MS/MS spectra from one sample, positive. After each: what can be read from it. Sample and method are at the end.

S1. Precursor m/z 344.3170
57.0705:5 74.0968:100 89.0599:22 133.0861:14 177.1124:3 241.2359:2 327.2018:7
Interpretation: Peaks explained: 74.0968 C4H12N+, 57.0705 C4H9+. Composition C20H42NO3+; not identified further. Estimated probability 0.93. tR 36 s.
Ranked candidates for C20H38O3 [M+NH4]+: 11% octadec-9-enyl 2-hydroxyacetate, CCCCCCCCC=CCCCCCCCCOC(=O)CO; 5% [(Z)-octadec-13-enyl] 2-hydroxyacetate, CCCCC=CCCCCCCCCCCCCOC(=O)CO; 84% something else

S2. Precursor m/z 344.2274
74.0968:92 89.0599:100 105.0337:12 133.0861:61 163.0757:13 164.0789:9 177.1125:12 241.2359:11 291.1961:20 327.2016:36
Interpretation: Main product ions: 327.2016 C14H31O8+, 163.0757 C10H11O2+, 133.0861 C6H13O3+, 89.0599 C4H9O2+. Composition C14H34NO8+; not identified further. Estimated probability 1.00. tR 44 s.

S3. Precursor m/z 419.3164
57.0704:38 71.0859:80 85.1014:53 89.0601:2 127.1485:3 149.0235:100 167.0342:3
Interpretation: Assigned ions: 149.0235 C8H5O3+, 71.0859 C5H11+. Composition C26H43O4+; not identified further. Class: Benzene and substituted derivatives. Estimated probability 1.00. tR 45 s.

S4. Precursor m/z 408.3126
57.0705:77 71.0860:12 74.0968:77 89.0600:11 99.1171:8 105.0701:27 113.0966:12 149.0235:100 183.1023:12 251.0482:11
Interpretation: Main product ions: 183.1023 C10H15O3+, 149.0235 C8H5O3+, 113.0966 C7H13O+, 105.0701 C8H9+, 71.0860 C5H11+, 57.0705 C4H9+. Composition C24H42NO4+; not identified further. Estimated probability 1.00. tR 64 s.

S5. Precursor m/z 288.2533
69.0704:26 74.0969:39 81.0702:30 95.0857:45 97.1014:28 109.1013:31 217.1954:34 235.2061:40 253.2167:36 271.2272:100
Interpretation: Composition C16H34NO3+; not identified further. Estimated probability 0.99. tR 65 s.

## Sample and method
MS platform: Q Exactive
Sample: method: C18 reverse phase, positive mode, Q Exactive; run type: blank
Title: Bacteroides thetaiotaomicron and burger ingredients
